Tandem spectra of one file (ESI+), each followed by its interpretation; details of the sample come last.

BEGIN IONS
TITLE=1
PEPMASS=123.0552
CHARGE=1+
53.039 65 C4H5+ (C2H2N2O lost)
77.919 21
78.034 42 C5H4N+ (CH3NO lost)
80.050 521 C5H6N+ (HNCO lost)
92.001 39
92.006 23
96.045 199 C5H6NO+ (HCN lost)
106.029 26 C6H4NO+ (NH3 lost)
123.055 999 C6H7N2O+ precursor
END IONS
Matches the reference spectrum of Nicotinamide. Formula C6H6N2O, ion [M+H]+, structure NC(=O)c1cccnc1. Stereochemistry is not determined. tR 6.5 min. Energy setting: 53.

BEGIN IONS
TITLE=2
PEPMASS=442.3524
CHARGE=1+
55.055 50 C4H7+
57.034 61 C3H5O+
58.065 32
60.081 88 C3H10N+
67.054 65 C5H7+
69.070 19
81.070 33
84.081 44 C5H10N+
85.029 999 C4H5O2+
92.005 25
95.086 31
103.039 15
144.102 32
442.353 693 C25H48NO5+ precursor
END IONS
Fragments are those of a acylcarnitine. Mass fits CAR 18:1;O, C25H47NO5, as [M+H]+. The places of the oxygens and of any double bond are not determined. tR 6.5 min. Energy setting: 53.

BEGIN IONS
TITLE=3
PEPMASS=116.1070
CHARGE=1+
50.048 40
55.055 126 C4H7+ (C2H7NO lost)
57.058 54
58.065 65 C3H8N+ (C3H6O lost)
67.086 54
72.081 999 C4H10N+ (C2H4O lost)
73.029 601
92.005 147
END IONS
The ion is C6H14NO+. Confidence 0.99. tR 6.7 min. Energy setting: 53.

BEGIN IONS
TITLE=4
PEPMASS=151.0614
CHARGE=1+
55.029 49 C2H3N2+ (C4H4N2O lost)
67.029 24 C3H3N2+ (C3H4N2O lost)
69.045 22 C3H5N2+ (C3H2N2O lost)
81.045 21 C4H5N2+ (C2H2N2O lost)
82.040 30 C3H4N3+ (C3H3NO lost)
92.001 73 C4N2O+•
92.007 23
94.040 47 C4H4N3+ (C2H3NO lost)
106.040 40 C5H4N3+ (CH3NO lost)
108.056 19 C5H6N3+ (HNCO lost)
110.035 103 C4H4N3O+ (C2H3N lost)
124.050 31 C5H6N3O+ (HCN lost)
133.051 80 C6H5N4+ (H2O lost)
151.062 999 C6H7N4O+ precursor
END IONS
The ion is C6H7N4O+. Confidence 1.00. tR 6.7 min. Energy setting: 53.

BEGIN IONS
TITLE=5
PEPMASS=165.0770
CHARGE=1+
54.034 28 C3H4N+
55.030 49 C2H3N2+
69.045 69 C3H5N2+ (C4H4N2O lost)
80.050 29 C5H6N+ (C2H3N3O lost)
81.045 66 C4H5N2+ (C3H4N2O lost)
90.026 25
92.001 34 C4N2O+•
108.056 67 C5H6N3+ (C2H3NO lost)
124.051 76 C5H6N3O+ (C2H3N lost)
124.059 42
142.061 27
160.063 29
165.077 999 C7H9N4O+ precursor
END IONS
The ion is C7H9N4O+. Confidence 1.00. tR 6.7 min. Energy setting: 53.

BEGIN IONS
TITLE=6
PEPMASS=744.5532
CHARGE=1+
55.055 309 C4H7+
57.070 258 C4H9+
65.039 70 C5H5+
67.054 539 C5H7+
68.058 92
69.070 137 C5H9+
71.086 111 C5H11+
79.054 192 C6H7+
81.070 365 C6H9+
91.054 111 C7H7+
93.070 103 C7H9+
95.086 175 C7H11+
604.539 107
605.544 999
END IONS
The ion is C41H79NO8P+. Likely class: Glycerophospholipids. Confidence 0.92. tR 6.8 min. Energy setting: 53.

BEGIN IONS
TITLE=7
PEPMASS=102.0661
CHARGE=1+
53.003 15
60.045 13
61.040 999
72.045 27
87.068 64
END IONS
The ion is C3H8N3O+. Confidence 1.00. tR 6.8 min. Energy setting: 53.

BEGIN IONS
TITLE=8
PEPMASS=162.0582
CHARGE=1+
58.065 999 C3H8N+
58.995 603 C2H3S+
73.902 74
86.990 137 C3H3OS+ (C3H9NO lost)
92.002 171
99.026 114 C5H7S+ (CH5NO2 lost)
134.999 100
137.827 90
145.032 103 C6H9O2S+ (NH3 lost)
162.059 506 C6H12NO2S+ precursor
END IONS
The ion is C6H12NO2S+. Confidence 1.00. tR 6.8 min. Energy setting: 53.

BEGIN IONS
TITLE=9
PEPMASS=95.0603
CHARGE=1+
54.034 999 C3H4N+ (C2H3N lost)
55.042 27
95.061 21 C5H7N2+ precursor
END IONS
The ion is C5H7N2+. May be an in-source fragment. Confidence 1.00. tR 6.9 min. Energy setting: 53.

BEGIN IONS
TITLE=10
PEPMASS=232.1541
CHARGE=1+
60.081 91 C3H10N+
76.067 52
85.028 999 C4H5O2+
86.032 613
174.085 115
204.147 58
END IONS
The ion is C11H22NO4+. Likely class: Fatty Acyls. Confidence 1.00. tR 7.0 min. Energy setting: 53.

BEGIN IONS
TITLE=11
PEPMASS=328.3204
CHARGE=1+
51.035 68
57.070 93 C4H9+
70.065 108 C4H8N+
71.086 92 C5H11+
72.081 975 C4H10N+
88.032 69
90.091 186 C4H12NO+
103.989 77
161.011 78
195.087 91
241.007 83
283.263 313 C18H35O2+ (C2H7N lost)
328.320 999 C20H42NO2+ precursor
END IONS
C20H42NO2+; most likely C20H41NO2 as [M+H]+. No structure assigned. Confidence 0.95. tR 7.0 min. Energy setting: 53.
Chance of each structure for C20H41NO2 [M+H]+: 2-(dimethylamino)ethyl hexadecanoate, CCCCCCCCCCCCCCCC(=O)OCCN(C)C, p=0.16 | 1-(dimethylamino)ethyl hexadecanoate, CCCCCCCCCCCCCCCC(=O)OC(C)N(C)C, p=0.09 | something else, p=0.75

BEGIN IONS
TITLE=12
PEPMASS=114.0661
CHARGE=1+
53.899 17
58.065 999 C3H8N+ (CN2O lost)
62.029 19
70.065 235
71.013 61
88.040 61
92.002 21
94.010 24
99.081 87
END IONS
The ion is C4H8N3O+. Confidence 0.96. tR 7.0 min. Energy setting: 53.

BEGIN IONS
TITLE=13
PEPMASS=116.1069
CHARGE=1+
58.065 999 C3H8N+ (C3H6O lost)
70.065 271 C4H8N+ (C2H6O lost)
71.013 43
88.040 37
92.003 95
99.081 94 C6H11O+ (NH3 lost)
107.018 22
116.107 35 C6H14NO+ precursor
END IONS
The ion is C6H14NO+. Confidence 1.00. tR 7.1 min. Energy setting: 53.

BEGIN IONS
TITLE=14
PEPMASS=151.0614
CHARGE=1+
55.029 62 C2H3N2+ (C4H4N2O lost)
69.045 25 C3H5N2+ (C3H2N2O lost)
82.040 32 C3H4N3+ (C3H3NO lost)
87.004 33
92.002 56
94.040 45 C4H4N3+ (C2H3NO lost)
96.056 23 C4H6N3+ (C2HNO lost)
106.040 43 C5H4N3+ (CH3NO lost)
108.056 25 C5H6N3+ (HNCO lost)
110.035 129 C4H4N3O+ (C2H3N lost)
113.964 29
124.051 29 C5H6N3O+ (HCN lost)
133.051 66 C6H5N4+ (H2O lost)
151.062 999 C6H7N4O+ precursor
END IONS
The ion is C6H7N4O+. Confidence 1.00. tR 7.1 min. Energy setting: 53.

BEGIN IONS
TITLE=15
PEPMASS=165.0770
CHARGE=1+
55.029 25 C2H3N2+
69.045 70 C3H5N2+ (C4H4N2O lost)
81.045 71 C4H5N2+ (C3H4N2O lost)
81.053 22
92.001 66 C4N2O+•
108.055 96 C5H6N3+ (C2H3NO lost)
124.051 89 C5H6N3O+ (C2H3N lost)
124.059 44
165.077 999 C7H9N4O+ precursor
END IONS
The ion is C7H9N4O+. Confidence 1.00. tR 7.1 min. Energy setting: 53.

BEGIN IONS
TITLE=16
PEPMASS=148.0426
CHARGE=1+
58.995 999 C2H3S+ (C3H7NO2 lost)
66.887 133
85.011 381 C4H5S+ (CH5NO2 lost)
95.919 195
131.017 255 C5H7O2S+ (NH3 lost)
144.010 221
148.043 205 C5H10NO2S+ precursor
END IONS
The ion is C5H10NO2S+. Confidence 1.00. tR 7.1 min. Energy setting: 53.

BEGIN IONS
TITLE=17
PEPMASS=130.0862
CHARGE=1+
57.070 149 C4H9+ (C2H3NO2 lost)
60.056 69
70.065 230 C4H8N+ (C2H4O2 lost)
71.013 803 C3H3O2+ (C3H9N lost)
71.061 104
74.096 49 C4H12N+ (C2O2 lost)
84.044 161 C4H6NO+ (C2H6O lost)
84.081 263 C5H10N+ (CH2O2 lost)
86.060 97 C4H8NO+ (C2H4O lost)
88.039 999 C3H6NO2+ (C3H6 lost)
92.000 179
130.087 175 C6H12NO2+ precursor
END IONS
C6H12NO2+; most likely C6H11NO2 as [M+H]+. No structure assigned. Confidence 0.91. tR 7.2 min. Energy setting: 53.
Chance of each structure for C6H11NO2 [M+H]+: CC(C)NC(=O)C=CO (in silico), p=0.09 | 3-propoxyprop-2-enamide, CCCOC=CC(N)=O, p=0.03 | 3-hydroxy-N-propylprop-2-enamide, CCCNC(=O)C=CO, p=0.03 | something else, p=0.85

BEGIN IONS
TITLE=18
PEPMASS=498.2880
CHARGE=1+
55.055 265 C4H7+
67.055 248 C5H7+
79.054 355 C6H7+
91.054 593 C7H7+
105.070 469 C8H9+
107.086 216 C8H11+
119.086 300 C9H11+
126.022 840 C2H8NO3S+
128.063 216 C10H8+•
157.102 246 C12H13+
209.134 212 C16H17+
462.267 999 C26H40NO4S+ (2 H2O lost)
480.277 921 C26H42NO5S+ (H2O lost)
498.289 438 C26H44NO6S+ precursor
END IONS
The ion is C26H44NO6S+. Confidence 1.00. tR 7.2 min. Energy setting: 53.

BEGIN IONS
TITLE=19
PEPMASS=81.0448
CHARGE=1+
53.998 441
54.034 999 C3H4N+ (HCN lost)
67.029 21
81.045 498 C4H5N2+ precursor
END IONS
C4H5N2+; most likely C4H4N2 as [M+H]+. No structure assigned. Confidence 0.90. tR 7.3 min. Energy setting: 53.
Chance of each structure for C4H4N2 [M+H]+: Pyrimidine, c1cncnc1, p=0.30 | Pyrazine, c1cnccn1, p=0.17 | Succinonitrile, N#CCCC#N, p=0.09 | Pyridazine, c1ccnnc1, p=0.08 | cyclobut-3-ene-1,2-diimine, N=c1ccc1=N, p=0.06 | something else, p=0.30

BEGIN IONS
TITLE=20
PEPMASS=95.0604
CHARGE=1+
54.034 999 C3H4N+ (C2H3N lost)
55.042 28
95.061 48 C5H7N2+ precursor
END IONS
The ion is C5H7N2+. Confidence 1.00. tR 7.3 min. Energy setting: 53.

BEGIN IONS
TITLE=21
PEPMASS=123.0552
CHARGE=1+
53.039 51 C4H5+ (C2H2N2O lost)
68.050 8 C4H6N+ (C2HNO lost)
78.034 21 C5H4N+ (CH3NO lost)
80.050 500 C5H6N+ (HNCO lost)
95.060 12
96.044 166 C5H6NO+ (HCN lost)
105.045 5 C6H5N2+ (H2O lost)
106.029 14 C6H4NO+ (NH3 lost)
123.055 999 C6H7N2O+ precursor
END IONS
Level 2: Nicotinamide | C6H6N2O | [M+H]+ | NC(=O)c1cccnc1. tR 7.3 min. Energy setting: 53.

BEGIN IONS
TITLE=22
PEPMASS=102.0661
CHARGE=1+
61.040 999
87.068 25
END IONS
The ion is C3H8N3O+. Confidence 1.00. tR 7.3 min. Energy setting: 53.

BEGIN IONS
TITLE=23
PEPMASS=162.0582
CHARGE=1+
57.988 45
58.065 999 C3H8N+
58.995 720 C2H3S+
65.039 42 C5H5+ (CH7NO2S lost)
73.011 173 C3H5S+ (C3H7NO2 lost)
76.022 43 C2H6NS+ (C4H6O2 lost)
86.990 122 C3H3OS+ (C3H9NO lost)
88.039 68 C3H6NO2+ (C3H6S lost)
99.026 172 C5H7S+ (CH5NO2 lost)
100.022 45 C4H6NS+ (C2H6O2 lost)
105.001 100 C3H5O2S+ (C3H7N lost)
116.053 164 C5H10NS+ (CH2O2 lost)
145.032 134 C6H9O2S+ (NH3 lost)
162.058 538 C6H12NO2S+ precursor
END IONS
C6H12NO2S+; most likely C6H11NO2S as [M+H]+. No structure assigned. Confidence 1.00. tR 7.3 min. Energy setting: 53.
Chance of each structure for C6H11NO2S [M+H]+: CC1(C)NC(C(=O)O)CS1, p=0.29 | 2-ethyl-1,3-thiazolidine-4-carboxylic acid, CCC1NC(C(=O)O)CS1, p=0.24 | 6-methylthiomorpholine-3-carboxylic acid, CC1CNC(C(=O)O)CS1, p=0.04 | something else, p=0.43

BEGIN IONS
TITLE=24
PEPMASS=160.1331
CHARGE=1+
58.065 145 C3H8N+
59.049 378 C3H7O+
84.081 317 C5H10N+ (C3H8O2 lost)
86.060 12
102.091 999 C5H12NO+ (C3H6O lost)
142.123 33
160.133 54 C8H18NO2+ precursor
END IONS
The ion is C8H18NO2+. Confidence 1.00. tR 7.3 min. Energy setting: 53.

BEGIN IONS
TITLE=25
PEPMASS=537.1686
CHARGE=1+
55.029 53 C2H3N2+
67.029 16
82.040 46 C3H4N3+
94.040 66 C4H4N3+
95.043 15
110.035 165 C4H4N3O+
111.038 34
112.051 13
119.035 115 C5H3N4+
120.039 25
137.046 999 C5H5N4O+
138.050 284
269.088 107 C10H13N4O5+
270.091 109
END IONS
The ion is C20H25N8O10+. Confidence 1.00. tR 7.4 min. Energy setting: 53.
Chance of each structure for C10H12N4O5 [2M+H]+: Inosine, O=c1nc[nH]c2c1ncn2C1OC(CO)C(O)C1O, p=0.30 | something else, p=0.70

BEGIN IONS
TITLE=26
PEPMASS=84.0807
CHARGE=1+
53.003 116
56.050 286 C3H6N+ (C2H4 lost)
67.016 69
84.081 999 C5H10N+ precursor
END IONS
The ion is C5H10N+. Confidence 1.00. tR 7.4 min. Energy setting: 53.
Chance of each structure for C5H9N [M+H]+: Pentanenitrile, CCCCC#N, p=0.08 | 2-Methylbutyronitrile, CCC(C)C#N, p=0.04 | 1-methyl-1-azaspiro[2.2]pentane, CN1CC12CC2, p=0.03 | something else, p=0.85

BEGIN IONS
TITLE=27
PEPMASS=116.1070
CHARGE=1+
54.913 24
58.066 999 C3H8N+ (C3H6O lost)
59.049 65 C3H7O+ (C3H7N lost)
70.065 426 C4H8N+ (C2H6O lost)
71.013 228
71.060 22
88.039 208
99.080 91 C6H11O+ (NH3 lost)
116.107 53 C6H14NO+ precursor
END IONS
The ion is C6H14NO+. Confidence 1.00. tR 7.4 min. Energy setting: 53.

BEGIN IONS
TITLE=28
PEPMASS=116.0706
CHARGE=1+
56.050 19
58.065 999 C3H8N+ (C2H2O2 lost)
59.050 45 C3H7O+ (C2H3NO lost)
70.065 392 C4H8N+ (CH2O2 lost)
71.013 212 C3H3O2+ (C2H7N lost)
88.039 197 C3H6NO2+ (C2H4 lost)
96.983 24
99.081 67
116.071 93 C5H10NO2+ precursor
END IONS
C5H10NO2+; most likely C5H9NO2 as [M+H]+. No structure assigned. Confidence 0.97. tR 7.4 min. Energy setting: 53.

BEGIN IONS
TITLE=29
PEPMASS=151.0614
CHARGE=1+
55.029 58 C2H3N2+ (C4H4N2O lost)
67.029 22 C3H3N2+ (C3H4N2O lost)
69.045 28 C3H5N2+ (C3H2N2O lost)
81.045 23 C4H5N2+ (C2H2N2O lost)
82.040 50 C3H4N3+ (C3H3NO lost)
87.004 33
94.040 50 C4H4N3+ (C2H3NO lost)
106.040 39 C5H4N3+ (CH3NO lost)
110.020 37
110.035 138 C4H4N3O+ (C2H3N lost)
113.964 27
124.051 30 C5H6N3O+ (HCN lost)
133.051 64 C6H5N4+ (H2O lost)
151.062 999 C6H7N4O+ precursor
END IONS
The ion is C6H7N4O+. Confidence 1.00. tR 7.5 min. Energy setting: 53.

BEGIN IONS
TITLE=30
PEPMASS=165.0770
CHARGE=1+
54.034 31 C3H4N+
55.029 23 C2H3N2+
69.045 69 C3H5N2+ (C4H4N2O lost)
77.091 32
80.050 31 C5H6N+ (C2H3N3O lost)
81.045 55 C4H5N2+ (C3H4N2O lost)
81.053 38
96.056 24 C4H6N3+ (C3H3NO lost)
108.056 51 C5H6N3+ (C2H3NO lost)
123.056 31 C6H7N2O+ (CH2N2 lost)
124.051 103 C5H6N3O+ (C2H3N lost)
124.059 78
126.066 21
165.077 999 C7H9N4O+ precursor
END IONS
The ion is C7H9N4O+. Confidence 1.00. tR 7.5 min. Energy setting: 53.

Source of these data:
Species: Mus musculus
Acquired on: Thermo Q Exactive Orbitrap
Sample metadata: material: duodenum intestinal content; time: 4 h after injection; treatment: vehicle (saline); sample source: Intestinal content; treatment group: Vehicle
Dataset: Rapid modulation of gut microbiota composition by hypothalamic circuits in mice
